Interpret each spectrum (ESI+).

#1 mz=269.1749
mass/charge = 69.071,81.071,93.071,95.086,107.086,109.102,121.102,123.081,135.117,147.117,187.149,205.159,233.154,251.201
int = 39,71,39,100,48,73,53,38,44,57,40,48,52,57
assignment = C5H9+,C6H9+,C7H9+,C7H11+,C8H11+,C8H13+,C9H13+,C8H11O+,C10H15+,C11H15+,-,-,C15H21O2+,-
Result: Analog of 1-methyl-4-(6-methylhept-5-en-2-yl)-2,3-dioxabicyclo[2.2.2]oct-5-ene (CC(C)=CCCC(C)C12C=CC(C)(CC1)OO2); mass difference +31.9898, +O2. Ion C15H25O4+, neutral C15H24O4. Most simply two more oxygens, position undetermined. The link is tentative. It comes off at 851 s.

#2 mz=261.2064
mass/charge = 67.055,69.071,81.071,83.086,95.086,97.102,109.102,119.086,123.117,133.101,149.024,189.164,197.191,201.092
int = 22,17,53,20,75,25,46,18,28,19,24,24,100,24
assignment = C5H7+,C5H9+,C6H9+,C6H11+,C7H11+,C7H13+,C8H13+,C9H11+,C9H15+,C10H13+,-,C14H21+,C13H25O+,-
Result: Likely formula C14H28O4 ([M+H]+, ion C14H29O4+). It comes off at 855 s.
Possible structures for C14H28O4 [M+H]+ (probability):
- 2,14-dihydroxytetradecanoic acid, O=C(O)C(O)CCCCCCCCCCCCO 0.43
- something else 0.57

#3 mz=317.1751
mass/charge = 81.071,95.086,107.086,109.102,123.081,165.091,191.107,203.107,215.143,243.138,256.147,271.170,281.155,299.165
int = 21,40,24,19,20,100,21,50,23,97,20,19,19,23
assignment = C6H9+,C7H11+,C8H11+,C8H13+,C8H11O+,C10H13O2+,C12H15O2+,C13H15O2+,C15H19O+,C16H19O2+,C17H20O2+•,C18H23O2+,C19H21O2+,C19H23O3+
Result: Formula only (level 4): ion C19H25O4+; adduct uncertain. It comes off at 856 s.

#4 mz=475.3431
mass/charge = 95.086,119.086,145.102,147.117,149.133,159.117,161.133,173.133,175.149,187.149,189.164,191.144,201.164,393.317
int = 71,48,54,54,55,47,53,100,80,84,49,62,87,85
assignment = C7H11+,C9H11+,C11H13+,C11H15+,C11H17+,C12H15+,C12H17+,C13H17+,C13H19+,C14H19+,C14H21+,C13H19O+,C15H21+,C28H41O+
Result: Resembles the [M+H]+ spectrum of ilexgeninA (CC1CCC2(C(=O)O)CCC3(C)C(=CCC4C5(C)CCC(O)C(C)(C(=O)O)C5CCC43C)C2C1(C)O, m/z 503.3367); the precursor differs by -CO. That gives C29H46O5 ([M+H]+). The formula is firmer than the structure. It comes off at 858 s.

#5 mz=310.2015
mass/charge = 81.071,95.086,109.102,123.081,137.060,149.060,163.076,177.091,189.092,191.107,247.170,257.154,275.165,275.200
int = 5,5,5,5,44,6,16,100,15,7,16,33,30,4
assignment = C6H9+,C7H11+,C8H13+,C8H11O+,C8H9O2+,C9H9O2+,C10H11O2+,C11H13O2+,-,C12H15O2+,C16H23O2+,C17H21O2+,C17H23O3+,-
Result: Likely formula C17H24O4 ([M+NH4]+, ion C17H28NO4+). It comes off at 860 s.
Possible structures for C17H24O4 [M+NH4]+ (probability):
- Cc1cc(O)cc2c1OC(C)(CCCC(C)C(=O)O)CC2 0.28
- Cc1cc(O)cc2c1OC(C)(CCC=C(CO)CO)CC2 0.06
- CCC(CC1(C)CCc2cc(O)c(C)c(C)c2O1)C(=O)O 0.05
- Cc1c(O)cc2c(c1C)OC(C)(CCCCC(=O)O)CC2 0.03
- something else 0.58

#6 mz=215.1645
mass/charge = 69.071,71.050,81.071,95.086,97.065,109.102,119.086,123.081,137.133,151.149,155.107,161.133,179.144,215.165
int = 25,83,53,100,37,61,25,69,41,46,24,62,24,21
assignment = C5H9+,C4H7O+,C6H9+,C7H11+,C6H9O+,C8H13+,C9H11+,-,C10H17+,-,-,C12H17+,C12H19O+,C12H23O3+ precursor
Result: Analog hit: 10-Hydroxydecanoic acid | O=C(O)CCCCCCCCCO | [M+H]+ | delta +26.0157 | +C2H2. Likely C12H22O3, observed as [M+H]+. The link is tentative. It comes off at 861 s.

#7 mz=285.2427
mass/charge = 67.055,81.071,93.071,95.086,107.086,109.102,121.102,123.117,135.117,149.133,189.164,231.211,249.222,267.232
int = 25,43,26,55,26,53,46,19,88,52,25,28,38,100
assignment = C5H7+,C6H9+,C7H9+,C7H11+,C8H11+,C8H13+,C9H13+,C9H15+,C10H15+,C11H17+,-,C17H27+,C17H29O+,C17H31O2+
Result: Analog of FA 18:2;O; mass difference -12.0000, -C. That gives C17H32O3 ([M+H]+). The scaffold is a hypothesis. It comes off at 870 s.

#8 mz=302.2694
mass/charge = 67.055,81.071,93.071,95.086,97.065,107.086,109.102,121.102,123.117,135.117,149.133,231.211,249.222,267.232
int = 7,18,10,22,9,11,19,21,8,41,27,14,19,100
assignment = C5H7+,C6H9+,C7H9+,C7H11+,C6H9O+,C8H11+,C8H13+,C9H13+,C9H15+,C10H15+,C11H17+,C17H27+,C17H29O+,C17H31O2+
Result: Likely formula C17H32O3 ([M+NH4]+, ion C17H36NO3+). It comes off at 873 s.

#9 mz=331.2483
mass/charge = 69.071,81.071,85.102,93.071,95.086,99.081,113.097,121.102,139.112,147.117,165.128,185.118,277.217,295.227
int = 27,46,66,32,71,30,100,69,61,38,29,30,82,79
assignment = C5H9+,C6H9+,C6H13+,C7H9+,C7H11+,C6H11O+,C7H13O+,C9H13+,C9H15O+,C11H15+,C11H17O+,-,C18H29O2+,C18H31O3+
Result: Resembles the [M+H]+ spectrum of FA 18:1;O2 (m/z 315.2530); the precursor differs by +O. So [M+H]+ of C18H34O5. The formula is firmer than the structure. It comes off at 883 s.

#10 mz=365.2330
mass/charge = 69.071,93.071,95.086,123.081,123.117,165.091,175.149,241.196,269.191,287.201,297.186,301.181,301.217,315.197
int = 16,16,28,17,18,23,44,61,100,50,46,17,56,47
assignment = C5H9+,C7H9+,C7H11+,C8H11O+,C9H15+,C10H13O2+,C13H19+,C18H25+,C19H25O+,C19H27O2+,C20H25O2+,C19H25O3+,C20H29O2+,C20H27O3+
Result: Likely formula C21H32O5 ([M+H]+, ion C21H33O5+). It comes off at 888 s.

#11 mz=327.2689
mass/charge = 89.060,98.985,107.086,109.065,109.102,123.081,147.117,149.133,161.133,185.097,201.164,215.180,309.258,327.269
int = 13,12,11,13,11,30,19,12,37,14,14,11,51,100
assignment = -,-,C8H11+,C7H9O+,C8H13+,C8H11O+,C11H15+,C11H17+,C12H17+,C13H13O+,C15H21+,C16H23+,C23H33+,C23H35O+ precursor
Result: Composition C23H35O+; not identified further. It comes off at 891 s.

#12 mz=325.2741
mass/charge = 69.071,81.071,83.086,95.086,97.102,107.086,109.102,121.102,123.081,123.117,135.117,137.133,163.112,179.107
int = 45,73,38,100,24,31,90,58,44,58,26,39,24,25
assignment = C5H9+,C6H9+,C6H11+,C7H11+,C7H13+,C8H11+,C8H13+,C9H13+,C8H11O+,C9H15+,C10H15+,C10H17+,C11H15O+,-
Result: Level 3: related to FA 20:3, with +H2O (+18.0106 Da). Ion formula C20H37O3+. The link is tentative. It comes off at 895 s.

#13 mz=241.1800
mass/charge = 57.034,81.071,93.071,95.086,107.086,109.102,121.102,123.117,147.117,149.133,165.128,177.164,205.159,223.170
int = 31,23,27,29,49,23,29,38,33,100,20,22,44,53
assignment = -,C6H9+,C7H9+,C7H11+,C8H11+,C8H13+,C9H13+,C9H15+,C11H15+,-,C11H17O+,C13H21+,C14H21O+,C14H23O2+
Result: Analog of ilicic acid (C=C(C(=O)O)C1CCC2(C)CCCC(C)(O)C2C1); mass difference -12.0000, -C. So [M+H]+ of C14H24O3. Treat the relationship as a lead only. It comes off at 895 s.

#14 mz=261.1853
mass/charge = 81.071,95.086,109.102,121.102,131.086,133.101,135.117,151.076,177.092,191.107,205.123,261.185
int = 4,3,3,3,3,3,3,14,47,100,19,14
assignment = C6H9+,-,-,-,-,-,-,C9H11O2+,C11H13O2+,C12H15O2+,C13H17O2+,C17H25O2+ precursor
Result: Composition C17H25O2+; not identified further. Class: Prenol lipids. It comes off at 901 s.
Possible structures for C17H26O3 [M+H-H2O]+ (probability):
- Paradol, CCCCCCCC(=O)CCc1ccc(O)c(OC)c1 0.23
- something else 0.77

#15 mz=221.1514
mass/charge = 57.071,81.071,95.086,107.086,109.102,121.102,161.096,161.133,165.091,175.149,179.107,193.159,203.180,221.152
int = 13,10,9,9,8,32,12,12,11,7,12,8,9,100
assignment = C4H9+,C6H9+,C7H11+,C8H11+,C8H13+,C9H13+,-,C12H17+,-,-,-,-,-,C12H22NaO2+ precursor
Result: Composition C12H22NaO2+; not identified further. It comes off at 905 s.

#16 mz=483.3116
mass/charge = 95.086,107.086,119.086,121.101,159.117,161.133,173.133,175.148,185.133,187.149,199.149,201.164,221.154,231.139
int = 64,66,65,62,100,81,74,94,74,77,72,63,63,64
assignment = C7H11+,C8H11+,C9H11+,C9H13+,C12H15+,C12H17+,C13H17+,C13H19+,C14H17+,C14H19+,C15H19+,C15H21+,C14H21O2+,C15H19O2+
Result: Composition C30H43O5+; not identified further. It comes off at 906 s.

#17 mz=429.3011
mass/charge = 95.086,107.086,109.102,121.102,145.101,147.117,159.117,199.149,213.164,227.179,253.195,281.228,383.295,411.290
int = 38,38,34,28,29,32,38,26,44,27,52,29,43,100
assignment = C7H11+,C8H11+,C8H13+,C9H13+,C11H13+,C11H15+,C12H15+,C15H19+,C16H21+,-,C19H25+,-,-,C27H39O3+
Result: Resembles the [M+H-H2O]+ spectrum of Gitoxigenin (CC12CCC(O)CC1CCC1C2CCC2(C)C(C3=CC(=O)OC3)C(O)CC12O, m/z 373.2373); the precursor differs by +C4H8. Ion formula C27H41O4+. The scaffold is a hypothesis. It comes off at 909 s.

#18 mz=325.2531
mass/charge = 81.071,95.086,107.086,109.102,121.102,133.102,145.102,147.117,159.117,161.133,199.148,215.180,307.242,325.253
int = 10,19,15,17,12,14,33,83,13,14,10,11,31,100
assignment = C6H9+,C7H11+,C8H11+,C8H13+,C9H13+,C10H13+,C11H13+,C11H15+,C12H15+,C12H17+,C15H19+,C16H23+,C23H31+,C23H33O+ precursor
Result: Composition C23H33O+; not identified further. It comes off at 935 s.

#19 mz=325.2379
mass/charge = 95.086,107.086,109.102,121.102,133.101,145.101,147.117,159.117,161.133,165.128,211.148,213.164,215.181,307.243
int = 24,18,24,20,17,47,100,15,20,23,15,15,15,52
assignment = C7H11+,C8H11+,C8H13+,C9H13+,C10H13+,C11H13+,C11H15+,C12H15+,C12H17+,C11H17O+,C16H19+,C16H21+,C16H23+,-
Result: Composition C19H33O4+; not identified further. It comes off at 936 s.

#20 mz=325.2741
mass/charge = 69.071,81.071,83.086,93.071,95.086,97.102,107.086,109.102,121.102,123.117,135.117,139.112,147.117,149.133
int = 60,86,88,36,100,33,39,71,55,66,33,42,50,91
assignment = C5H9+,C6H9+,C6H11+,C7H9+,C7H11+,C7H13+,C8H11+,C8H13+,C9H13+,C9H15+,C10H15+,C9H15O+,C11H15+,C11H17+
Result: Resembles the [M+H]+ spectrum of FA 18:2;O (m/z 297.2424); the precursor differs by +C2H4. Ion C20H37O3+, neutral C20H36O3. Suggests C2H4 more (chain two carbons longer, or two methyls). The scaffold is a hypothesis. It comes off at 939 s.

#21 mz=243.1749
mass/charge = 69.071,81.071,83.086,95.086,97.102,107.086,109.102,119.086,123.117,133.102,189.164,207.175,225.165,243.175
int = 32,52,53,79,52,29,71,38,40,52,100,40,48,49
assignment = C5H9+,C6H9+,C6H11+,C7H11+,C7H13+,C8H11+,C8H13+,C9H11+,C9H15+,C10H13+,C14H21+,-,C17H21+,C17H23O+ precursor
Result: Composition C17H23O+; not identified further. It comes off at 940 s.

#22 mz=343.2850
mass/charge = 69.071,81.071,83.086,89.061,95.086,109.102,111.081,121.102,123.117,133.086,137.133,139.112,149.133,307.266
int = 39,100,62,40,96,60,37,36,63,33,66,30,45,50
assignment = C5H9+,C6H9+,C6H11+,-,C7H11+,C8H13+,C7H11O+,C9H13+,C9H15+,-,C10H17+,C9H15O+,C11H17+,C20H35O2+
Result: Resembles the [M+H]+ spectrum of FA 20:3;O2 (m/z 339.2530); the precursor differs by +H4. Formula C20H38O4, [M+H]+. Treat the relationship as a lead only. It comes off at 942 s.

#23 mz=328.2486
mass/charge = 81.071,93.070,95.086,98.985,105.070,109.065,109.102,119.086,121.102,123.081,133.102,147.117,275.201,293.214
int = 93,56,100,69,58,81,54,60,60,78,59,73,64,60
assignment = C6H9+,C7H9+,C7H11+,-,C8H9+,C7H9O+,C8H13+,C9H11+,C9H13+,C8H11O+,C10H13+,C11H15+,C18H27O2+,C18H29O3+
Result: Likely formula C18H30O4 ([M+NH4]+, ion C18H34NO4+). It comes off at 945 s.

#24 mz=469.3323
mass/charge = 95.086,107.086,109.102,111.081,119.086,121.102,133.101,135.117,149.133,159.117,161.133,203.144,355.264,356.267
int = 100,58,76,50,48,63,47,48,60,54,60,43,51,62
assignment = C7H11+,C8H11+,C8H13+,C7H11O+,C9H11+,C9H13+,C10H13+,C10H15+,C11H17+,C12H15+,C12H17+,C14H19O+,-,-
Result: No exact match. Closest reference: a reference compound, CC(=CCCC(C)C1CCC2(C)C3=CCC4C(C)(C)C(=O)CCC4(C)C3CCC12C)C(=O)O ([M+H]+ 455.3520), shifted by +13.9793 (+O -H2). Likely C30H44O4, observed as [M+H]+. Treat the relationship as a lead only. It comes off at 948 s.

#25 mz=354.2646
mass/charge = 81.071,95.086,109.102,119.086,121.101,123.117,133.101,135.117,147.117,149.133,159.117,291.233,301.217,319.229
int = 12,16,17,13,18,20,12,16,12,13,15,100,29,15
assignment = C6H9+,C7H11+,C8H13+,C9H11+,C9H13+,C9H15+,C10H13+,C10H15+,C11H15+,C11H17+,C12H15+,C19H31O2+,C20H29O2+,C20H31O3+
Result: Composition C20H36NO4+; not identified further. It comes off at 948 s.

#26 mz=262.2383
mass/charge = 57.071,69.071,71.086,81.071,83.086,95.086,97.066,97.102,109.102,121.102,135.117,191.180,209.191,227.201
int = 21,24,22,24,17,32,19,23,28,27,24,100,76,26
assignment = C4H9+,C5H9+,C5H11+,C6H9+,C6H11+,C7H11+,C6H9O+,C7H13+,C8H13+,C9H13+,C10H15+,C14H23+,C14H25O+,C14H27O2+
Result: Likely formula C14H28O3 ([M+NH4]+, ion C14H32NO3+). It comes off at 953 s.

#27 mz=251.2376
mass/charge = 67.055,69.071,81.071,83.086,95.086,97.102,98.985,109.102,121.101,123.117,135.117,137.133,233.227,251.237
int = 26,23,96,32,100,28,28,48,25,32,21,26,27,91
assignment = C5H7+,C5H9+,C6H9+,C6H11+,C7H11+,C7H13+,-,C8H13+,C9H13+,C9H15+,C10H15+,C10H17+,C17H29+,C17H31O+ precursor
Result: Composition C17H31O+; not identified further. It comes off at 1016 s.

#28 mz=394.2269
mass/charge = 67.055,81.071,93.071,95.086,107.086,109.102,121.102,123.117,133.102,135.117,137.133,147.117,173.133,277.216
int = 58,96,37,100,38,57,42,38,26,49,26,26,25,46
assignment = C5H7+,C6H9+,C7H9+,C7H11+,C8H11+,C8H13+,C9H13+,C9H15+,C10H13+,C10H15+,C10H17+,C11H15+,C13H17+,-
Result: Likely formula C18H32O6S ([M+NH4]+, ion C18H36NO6S+). It comes off at 1022 s.

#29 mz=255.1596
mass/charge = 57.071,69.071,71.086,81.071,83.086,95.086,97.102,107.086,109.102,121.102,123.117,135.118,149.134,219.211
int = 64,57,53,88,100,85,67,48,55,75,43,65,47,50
assignment = C4H9+,C5H9+,C5H11+,C6H9+,C6H11+,C7H11+,C7H13+,C8H11+,C8H13+,C9H13+,C9H15+,C10H15+,C11H17+,-
Result: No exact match. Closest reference: Dodecanedioic acid, O=C(O)CCCCCCCCCCC(=O)O ([M+H-H2O]+ 213.1485), shifted by +42.0106 (+C2H2O). Ion formula C14H23O4+. The scaffold is a hypothesis. It comes off at 1040 s.

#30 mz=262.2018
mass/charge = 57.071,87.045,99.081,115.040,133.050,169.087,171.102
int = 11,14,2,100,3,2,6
assignment = C4H9+,C4H7O2+,-,C5H7O3+,-,-,-
Result: Likely formula C13H24O4 ([M+NH4]+, ion C13H28NO4+). It comes off at 1053 s.

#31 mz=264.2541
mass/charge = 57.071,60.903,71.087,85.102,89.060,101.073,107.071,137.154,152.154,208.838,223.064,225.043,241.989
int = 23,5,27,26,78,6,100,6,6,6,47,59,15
assignment = C4H9+,-,C5H11+,C6H13+,-,-,C4H11O3+,-,-,-,-,-,-
Result: Likely formula C14H30O3 ([M+NH4]+, ion C14H34NO3+). It comes off at 1059 s.
Possible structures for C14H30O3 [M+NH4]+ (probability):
- 2-(2-decoxyethoxy)ethanol, CCCCCCCCCCOCCOCCO 0.23
- 2-(2-decan-2-yloxyethoxy)ethanol, CCCCCCCCC(C)OCCOCCO 0.05
- 2-[2-(7-methylnonoxy)ethoxy]ethanol, CCC(C)CCCCCCOCCOCCO 0.04
- something else 0.68

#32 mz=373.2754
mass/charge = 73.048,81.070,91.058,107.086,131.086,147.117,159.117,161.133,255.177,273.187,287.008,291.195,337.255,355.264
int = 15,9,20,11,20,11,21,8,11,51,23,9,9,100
assignment = -,C6H9+,-,C8H11+,C10H11+,C11H15+,C12H15+,C12H17+,C18H23O+,C18H25O2+,-,-,C24H33O+,C24H35O2+
Result: Composition C24H37O3+; not identified further. It comes off at 1095 s.

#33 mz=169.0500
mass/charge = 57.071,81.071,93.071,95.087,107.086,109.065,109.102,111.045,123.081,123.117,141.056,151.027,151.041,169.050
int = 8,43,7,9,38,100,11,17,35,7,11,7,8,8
assignment = -,C6H9+,-,-,-,-,-,C6H7O2+,-,-,C7H9O3+,-,-,C8H9O4+ precursor
Result: Likely formula C8H8O4 ([M+H]+, ion C8H9O4+). It comes off at 1141 s.

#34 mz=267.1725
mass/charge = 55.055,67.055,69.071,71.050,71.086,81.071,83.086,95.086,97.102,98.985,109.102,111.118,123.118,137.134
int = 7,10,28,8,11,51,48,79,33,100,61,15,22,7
assignment = C4H7+,C5H7+,C5H9+,C4H7O+,C5H11+,C6H9+,C6H11+,C7H11+,C7H13+,H4O4P+,C8H13+,C8H15+,C9H15+,C10H17+
Result: Likely formula C12H27O4P ([M+H]+, ion C12H28O4P+). It comes off at 1167 s.
Possible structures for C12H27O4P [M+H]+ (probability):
- Dodecyl dihydrogen phosphate, CCCCCCCCCCCCOP(=O)(O)O 0.20
- something else 0.80

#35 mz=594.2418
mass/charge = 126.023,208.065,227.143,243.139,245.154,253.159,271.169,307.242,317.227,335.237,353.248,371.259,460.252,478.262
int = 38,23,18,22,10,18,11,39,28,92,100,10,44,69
assignment = C2H8NO3S+,C7H14NO4S+,-,C16H19O2+,C16H21O2+,C18H21O+,-,C23H31+,C24H29+,C24H31O+,C24H33O2+,C24H35O3+,C23H40O7S+•,-
Result: Likely formula C26H43NO10S2 ([M+H]+, ion C26H44NO10S2+). It comes off at 1189 s.
Possible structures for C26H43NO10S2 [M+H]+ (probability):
- CC(CCC(=O)NCCS(=O)(=O)O)C1CCC2C3C(=O)CC4CC(OS(=O)(=O)O)CCC4(C)C3CC(O)C12C (in silico) 0.07
- CC(CCC(=O)NCCS(=O)(=O)O)C1CCC2C3C(OS(=O)(=O)O)CC4CC(=O)CCC4(C)C3CC(O)C12C (in silico) 0.05
- something else 0.88

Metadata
Organism or sample type: Mus musculus
Instrument: Q-Exactive
Study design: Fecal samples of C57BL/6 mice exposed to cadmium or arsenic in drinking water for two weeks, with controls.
Sample: strain: C57BL/6; medium: drinking water; time: 2 weeks exposure; method: nanoLC Q-Exactive positive DDA; material: feces
Data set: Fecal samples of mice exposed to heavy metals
